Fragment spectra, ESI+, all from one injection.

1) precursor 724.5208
- Major: 119.0845 [C9H11+], 129.0537 [C6H9O3+], 203.1778 [C15H23+], 266.2820 [C18H36N+], 361.2709 [C23H37O3+], 364.2587 [C18H39NO4P+]
- Minor: 91.0535 [C7H7+], 93.0694 [C7H9+], 95.0848 [C7H11+], 121.1003 [C9H13+]
Call: Ion formula C41H75NO7P+; adduct and structure open. Class: Glycerophospholipids. (p = 1.00). tR 5116 s.

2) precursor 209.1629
- Major: 152.1059 [C9H14NO+ (loss of C3H7N)], 209.1633 [C12H21N2O+ precursor]
- Minor: 111.0911, 149.1060, 151.1219 [C9H15N2+ (loss of C3H6O)], 191.1148, 191.1524 [C12H19N2+ (loss of H2O)], 192.1368 [C12H18NO+ (loss of NH3)]
Call: C12H21N2O+; most likely C12H20N2O as [M+H]+. No structure assigned. (p = 0.88). tR 5139 s.

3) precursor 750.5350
- Major: 184.0717 [C5H15NO4P+], 364.2582 [C18H39NO4P+], 387.2864 [C25H39O3+], 626.5775
- Minor: 95.0850 [C7H11+], 119.0847 [C9H11+], 133.1002 [C10H13+], 266.2827 [C18H36N+], 361.2711 [C23H37O3+], 390.2737 [C20H41NO4P+]
Call: Ion formula C43H77NO7P+; adduct and structure open. Class: Glycerophospholipids. (p = 1.00). tR 5139 s.

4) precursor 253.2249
- Major: 98.0958 [C6H12N+ (loss of C9H17NO)], 138.1267 [C9H16N+ (loss of C6H13NO)], 196.1680 [C12H22NO+ (loss of C3H7N)], 236.1988 [C15H26NO+ (loss of NH3)], 253.2253 [C15H29N2O+ precursor]
- Minor: 108.9258, 139.1107 [C9H15O+ (loss of C6H14N2)], 168.9827, 178.1576 [C12H20N+ (loss of C3H9NO)], 235.2151 [C15H27N2+ (loss of H2O)]
Call: Ion formula C15H29N2O+; adduct and structure open. (p = 0.99). tR 5153 s.

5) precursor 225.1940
- Major: 124.1113 [C8H14N+ (loss of C5H11NO)], 125.0952 [C8H13O+ (loss of C5H12N2)], 164.1420 [C11H18N+ (loss of C2H7NO)], 168.1370 [C10H18NO+ (loss of C3H7N)], 182.1525 [C11H20NO+ (loss of C2H5N)], 207.1839 [C13H23N2+ (loss of H2O)], 208.1679 [C13H22NO+ (loss of NH3)], 225.1942 [C13H25N2O+ precursor]
- Minor: 122.0956 [C8H12N+ (loss of C5H13NO)], 139.1107 [C9H15O+ (loss of C4H10N2)]
Call: C13H25N2O+; most likely C13H24N2O as [M+H]+. No structure assigned. (p = 0.79). tR 5157 s.

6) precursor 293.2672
- Major: 98.0958 [C6H12N+ (loss of C11H21N3)], 124.1113 [C8H14N+ (loss of C9H19N3)], 138.1268 [C9H16N+ (loss of C8H17N3)], 153.1374 [C9H17N2+ (loss of C8H16N2)], 164.1421 [C11H18N+ (loss of C6H15N3)], 178.1577 [C12H20N+ (loss of C5H13N3)], 221.1995 [C14H25N2+ (loss of C3H8N2)], 236.2103 [C14H26N3+ (loss of C3H7N)], 250.2259 [C15H28N3+ (loss of C2H5N)], 293.2686 [C17H33N4+ precursor]
Call: C17H33N4+; most likely C17H32N4 as [M+H]+. No structure assigned. (p = 0.95). tR 5169 s.

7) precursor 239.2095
- Major: 182.1525 [C11H20NO+ (loss of C3H7N)], 239.2099 [C14H27N2O+ precursor]
- Minor: 116.9672, 124.1112 [C8H14N+ (loss of C6H13NO)], 139.1107 [C9H15O+ (loss of C5H12N2)], 164.1421 [C11H18N+ (loss of C3H9NO)], 196.1680 [C12H22NO+ (loss of C2H5N)], 197.0392, 221.1995 [C14H25N2+ (loss of H2O)], 222.1835 [C14H24NO+ (loss of NH3)]
Call: C14H27N2O+; most likely C14H26N2O as [M+H]+. No structure assigned. (p = 0.72). tR 5170 s.

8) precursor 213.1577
- Major: 98.0957 [C6H12N+ (loss of C5H9NO2)], 99.0797 [C6H11O+ (loss of C5H10N2O)], 112.1113 [C7H14N+ (loss of C4H7NO2)], 153.1373 [C9H17N2+ (loss of C2H4O2)], 213.1572 [C11H21N2O2+ precursor]
- Minor: 96.0801 [C6H10N+ (loss of C5H11NO2)], 113.1065 [C6H13N2+ (loss of C5H8O2)], 114.0907, 138.1266 [C9H16N+ (loss of C2H5NO2)], 141.1263 [C9H17O+ (loss of C2H4N2O)]
Call: Ion formula C11H21N2O2+; adduct and structure open. (p = 0.99). tR 5179 s.

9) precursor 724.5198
- Major: 93.0693 [C7H9+], 95.0849 [C7H11+], 119.0847 [C9H11+], 129.0535 [C6H9O3+], 133.1000 [C10H13+], 203.1776 [C15H23+], 266.2820 [C18H36N+], 361.2706 [C23H37O3+], 364.2585 [C18H39NO4P+]
- Minor: 91.0536 [C7H7+]
Call: Ion formula C41H75NO7P+; adduct and structure open. Class: Glycerophospholipids. (p = 1.00). tR 5185 s.

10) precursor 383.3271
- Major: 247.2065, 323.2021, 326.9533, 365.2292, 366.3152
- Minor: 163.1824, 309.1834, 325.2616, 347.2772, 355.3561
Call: No confident match or formula. tR 5188 s.

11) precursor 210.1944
- Major: 98.0957 [C6H12N+ (loss of C6H12N2)], 138.1266 [C9H16N+ (loss of C3H8N2)], 153.1373 [C9H17N2+ (loss of C3H7N)], 210.1948 [C12H24N3+ precursor]
- Minor: 96.0802 [C6H10N+ (loss of C6H14N2)], 113.1064 [C6H13N2+ (loss of C6H11N)], 149.1188, 150.0900, 153.1085, 193.1681 [C12H21N2+ (loss of NH3)]
Call: C12H24N3+; most likely C12H23N3 as [M+H]+. No structure assigned. (p = 0.85). tR 5195 s.

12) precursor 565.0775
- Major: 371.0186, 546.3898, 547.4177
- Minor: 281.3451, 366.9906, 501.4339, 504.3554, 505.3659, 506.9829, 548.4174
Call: No annotation. tR 5215 s.

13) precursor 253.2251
- Major: 196.1681 [C12H22NO+ (loss of C3H7N)], 253.2255 [C15H29N2O+ precursor]
- Minor: 98.0959 [C6H12N+ (loss of C9H17NO)], 108.9259, 138.1268 [C9H16N+ (loss of C6H13NO)], 139.1108 [C9H15O+ (loss of C6H14N2)], 168.9828, 178.1577 [C12H20N+ (loss of C3H9NO)], 235.2151 [C15H27N2+ (loss of H2O)], 236.1989 [C15H26NO+ (loss of NH3)]
Call: Ion formula C15H29N2O+; adduct and structure open. (p = 0.99). tR 5221 s.

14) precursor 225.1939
- Major: 124.1112 [C8H14N+ (loss of C5H11NO)], 125.0952 [C8H13O+ (loss of C5H12N2)], 168.1370 [C10H18NO+ (loss of C3H7N)], 182.1525 [C11H20NO+ (loss of C2H5N)], 207.1839 [C13H23N2+ (loss of H2O)], 208.1679 [C13H22NO+ (loss of NH3)], 225.1942 [C13H25N2O+ precursor]
- Minor: 122.0956 [C8H12N+ (loss of C5H13NO)], 139.1107 [C9H15O+ (loss of C4H10N2)], 164.1421 [C11H18N+ (loss of C2H7NO)]
Call: C13H25N2O+; most likely C13H24N2O as [M+H]+. No structure assigned. (p = 0.79). tR 5223 s.

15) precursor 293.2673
- Major: 98.0958 [C6H12N+ (loss of C11H21N3)], 124.1113 [C8H14N+ (loss of C9H19N3)], 138.1268 [C9H16N+ (loss of C8H17N3)], 153.1375 [C9H17N2+ (loss of C8H16N2)], 164.1421 [C11H18N+ (loss of C6H15N3)], 178.1578 [C12H20N+ (loss of C5H13N3)], 221.1995 [C14H25N2+ (loss of C3H8N2)], 236.2103 [C14H26N3+ (loss of C3H7N)], 250.2260 [C15H28N3+ (loss of C2H5N)], 293.2693 [C17H33N4+ precursor]
Call: C17H33N4+; most likely C17H32N4 as [M+H]+. No structure assigned. (p = 0.95). tR 5237 s.

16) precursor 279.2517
- Major: 124.1113 [C8H14N+ (loss of C8H17N3)], 138.1268 [C9H16N+ (loss of C7H15N3)], 139.1221 [C8H15N2+ (loss of C8H16N2)], 150.1266 [C10H16N+ (loss of C6H15N3)], 153.1376 [C9H17N2+ (loss of C7H14N2)], 164.1421 [C11H18N+ (loss of C5H13N3)], 207.1839 [C13H23N2+ (loss of C3H8N2)], 222.1949 [C13H24N3+ (loss of C3H7N)], 236.2104 [C14H26N3+ (loss of C2H5N)], 279.2553 [C16H31N4+ precursor]
Call: C16H31N4+; most likely C16H30N4 as [M+H]+. No structure assigned. (p = 0.74). tR 5241 s.

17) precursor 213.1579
- Major: 98.0959 [C6H12N+ (loss of C5H9NO2)], 112.1114 [C7H14N+ (loss of C4H7NO2)], 153.1375 [C9H17N2+ (loss of C2H4O2)], 213.1578 [C11H21N2O2+ precursor]
- Minor: 96.0803 [C6H10N+ (loss of C5H11NO2)], 99.0798 [C6H11O+ (loss of C5H10N2O)], 101.0954 [C6H13O+ (loss of C5H8N2O)], 113.1066 [C6H13N2+ (loss of C5H8O2)], 138.1269 [C9H16N+ (loss of C2H5NO2)], 141.1264 [C9H17O+ (loss of C2H4N2O)]
Call: Ion formula C11H21N2O2+; adduct and structure open. (p = 0.99). tR 5245 s.

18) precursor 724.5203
- Major: 119.0846 [C9H11+], 129.0536 [C6H9O3+], 203.1776 [C15H23+], 266.2819 [C18H36N+], 361.2707 [C23H37O3+], 364.2583 [C18H39NO4P+]
- Minor: 95.0850 [C7H11+], 121.1000 [C9H13+], 133.0997 [C10H13+], 269.2234 [C20H29+]
Call: Ion formula C41H75NO7P+; adduct and structure open. Class: Glycerophospholipids. (p = 1.00). tR 5245 s.

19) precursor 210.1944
- Major: 98.0958 [C6H12N+ (loss of C6H12N2)], 138.1267 [C9H16N+ (loss of C3H8N2)], 153.1374 [C9H17N2+ (loss of C3H7N)], 193.1685 [C12H21N2+ (loss of NH3)], 210.1951 [C12H24N3+ precursor]
- Minor: 113.1066 [C6H13N2+ (loss of C6H11N)], 149.1189, 150.0902, 153.1087, 164.1059
Call: C12H24N3+; most likely C12H23N3 as [M+H]+. No structure assigned. (p = 0.85). tR 5263 s.

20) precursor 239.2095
- Major: 116.9672, 124.1112 [C8H14N+ (loss of C6H13NO)], 125.0952 [C8H13O+ (loss of C6H14N2)], 139.1107 [C9H15O+ (loss of C5H12N2)], 164.1420 [C11H18N+ (loss of C3H9NO)], 182.1525 [C11H20NO+ (loss of C3H7N)], 196.1680 [C12H22NO+ (loss of C2H5N)], 222.1835 [C14H24NO+ (loss of NH3)], 239.2099 [C14H27N2O+ precursor]
- Minor: 98.0958 [C6H12N+ (loss of C8H15NO)]
Call: C14H27N2O+; most likely C14H26N2O as [M+H]+. No structure assigned. (p = 0.72). tR 5279 s.

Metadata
Species: Mus musculus
Study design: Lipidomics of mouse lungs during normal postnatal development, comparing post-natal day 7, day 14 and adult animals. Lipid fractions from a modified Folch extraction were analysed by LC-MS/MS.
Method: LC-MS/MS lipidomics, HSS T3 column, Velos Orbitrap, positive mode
Strain: C57BL/6J
Material: lung
Dataset: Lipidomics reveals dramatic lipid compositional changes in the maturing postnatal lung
